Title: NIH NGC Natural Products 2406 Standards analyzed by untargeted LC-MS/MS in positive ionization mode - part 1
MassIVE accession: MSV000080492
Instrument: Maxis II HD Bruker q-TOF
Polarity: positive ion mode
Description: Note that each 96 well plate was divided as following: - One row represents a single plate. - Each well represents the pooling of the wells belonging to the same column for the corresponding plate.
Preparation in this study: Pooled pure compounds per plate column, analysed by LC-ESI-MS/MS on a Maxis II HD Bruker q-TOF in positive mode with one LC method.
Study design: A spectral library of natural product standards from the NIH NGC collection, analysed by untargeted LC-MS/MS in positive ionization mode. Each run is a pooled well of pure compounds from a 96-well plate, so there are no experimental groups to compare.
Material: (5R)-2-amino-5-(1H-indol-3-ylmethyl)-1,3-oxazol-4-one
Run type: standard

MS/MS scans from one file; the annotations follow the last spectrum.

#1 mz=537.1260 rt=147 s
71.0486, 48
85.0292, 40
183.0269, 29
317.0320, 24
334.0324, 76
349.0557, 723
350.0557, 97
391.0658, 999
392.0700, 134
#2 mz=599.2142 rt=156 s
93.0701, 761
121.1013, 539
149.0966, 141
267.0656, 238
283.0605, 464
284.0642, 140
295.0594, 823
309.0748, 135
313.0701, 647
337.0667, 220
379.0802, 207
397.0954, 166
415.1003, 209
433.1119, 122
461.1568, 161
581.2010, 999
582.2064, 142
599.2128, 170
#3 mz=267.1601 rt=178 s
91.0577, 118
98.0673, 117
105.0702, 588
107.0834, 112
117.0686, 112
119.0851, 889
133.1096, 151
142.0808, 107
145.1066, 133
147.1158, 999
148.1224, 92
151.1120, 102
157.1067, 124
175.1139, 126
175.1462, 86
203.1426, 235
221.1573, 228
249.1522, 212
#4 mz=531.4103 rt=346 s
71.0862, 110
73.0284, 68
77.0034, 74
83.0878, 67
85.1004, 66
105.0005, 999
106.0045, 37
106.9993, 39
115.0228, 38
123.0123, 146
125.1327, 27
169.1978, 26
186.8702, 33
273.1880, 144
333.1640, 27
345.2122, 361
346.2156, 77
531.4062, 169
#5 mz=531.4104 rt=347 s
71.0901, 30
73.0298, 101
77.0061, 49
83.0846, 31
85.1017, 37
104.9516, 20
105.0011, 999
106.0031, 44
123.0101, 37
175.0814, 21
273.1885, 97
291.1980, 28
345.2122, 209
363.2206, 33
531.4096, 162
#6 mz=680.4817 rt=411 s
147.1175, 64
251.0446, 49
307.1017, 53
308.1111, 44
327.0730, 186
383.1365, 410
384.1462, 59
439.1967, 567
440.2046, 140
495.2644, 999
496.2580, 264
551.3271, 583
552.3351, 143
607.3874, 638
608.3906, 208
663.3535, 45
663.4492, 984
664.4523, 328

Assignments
1 (537.1260): Ion C24H25O14+, likely [M+H]+ of C24H24O14; structure open. Confidence 0.98.
Chance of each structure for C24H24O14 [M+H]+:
  COc1cc(O)c2c(=O)c(OC3OC(C)C(O)C(O)C3O)c(-c3cc(O)c(O)c(O)c3)oc2c1OC(C)=O 43%
  something else 57%
Assigned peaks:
  71.0486: C4H7O+
  349.0557: C16H13O9+
  391.0658: C18H15O10+
2 (599.2142): Ion C31H35O12+, likely [M+H]+ of C31H34O12; structure open.
Assigned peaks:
  93.0701: C7H9+
  121.1013: C9H13+
  149.0966: C10H13O+
  267.0656: C16H11O4+
  283.0605: C16H11O5+
  295.0594: C17H11O5+
  309.0748: C18H13O5+
  313.0701: C17H13O6+
  337.0667: C19H13O6+
  379.0802: C21H15O7+
  397.0954: C21H17O8+
  415.1003: C21H19O9+
  433.1119: C21H21O10+
  461.1568: C27H25O7+
  581.2010: C31H33O11+ loss of H2O
  599.2128: C31H35O12+ (precursor)
3 (267.1601): The ion is C15H23O4+.
Assigned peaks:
  105.0702: C8H9+
  117.0686: C9H9+
  119.0851: C9H11+
  147.1158: C11H15+
  151.1120: C10H15O+
  175.1462: C13H19+ loss of C2H4O4
  203.1426: C14H19O+ loss of CH2O2 + H2O
4 (531.4103): Ion C30H59O5S+, likely [M+H]+ of C30H58O5S; structure open. Confidence 0.97.
Chance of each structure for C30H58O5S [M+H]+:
  Didodecyl 3,3'-sulphinylbispropionate, CCCCCCCCCCCCOC(=O)CC[S+]([O-])CCC(=O)OCCCCCCCCCCCC 44%
  CCCCCCCCCCCCOC(=O)CCSCCC(=O)OCCCCCCC(O)CCCCC 4%
  CCCCCCCCCCCCOC(=O)CCSCC(O)C(=O)OCCCCCCCCCCCC 3%
  CCCCCCCCCCCCOC(=O)CCSCCC(=O)OCCCCCCCCCCCCO (in silico) 3%
  something else 46%
Assigned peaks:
  71.0862: C5H11+
  73.0284: C3H5O2+
  85.1004: C6H13+
  105.0005: C3H5O2S+
  123.0123: C3H7O3S+
  345.2122: C18H33O4S+
  531.4062: C30H59O5S+ (precursor)
5 (531.4104): Ion C30H59O5S+, likely [M+H]+ of C30H58O5S; structure open. Confidence 0.97.
Chance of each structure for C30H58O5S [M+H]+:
  Didodecyl 3,3'-sulphinylbispropionate, CCCCCCCCCCCCOC(=O)CC[S+]([O-])CCC(=O)OCCCCCCCCCCCC 44%
  CCCCCCCCCCCCOC(=O)CCSCCC(=O)OCCCCCCC(O)CCCCC 4%
  CCCCCCCCCCCCOC(=O)CCSCC(O)C(=O)OCCCCCCCCCCCC 3%
  CCCCCCCCCCCCOC(=O)CCSCCC(=O)OCCCCCCCCCCCCO (in silico) 3%
  something else 46%
Assigned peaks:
  73.0298: C3H5O2+
  77.0061: C2H5OS+
  105.0011: C3H5O2S+
  273.1885: C15H29O2S+
  345.2122: C18H33O4S+
  531.4096: C30H59O5S+ (precursor)
6 (680.4817): The ion is C42H67NO4P+.
Assigned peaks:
  147.1175: C11H15+
  251.0446: C12H12O4P+
  383.1365: C22H24O4P+
  495.2644: C30H40O4P+
  496.2580: C29H39NO4P+
  551.3271: C34H48O4P+
  607.3874: C38H56O4P+ loss of C4H11N
  663.4492: C42H64O4P+ loss of NH3
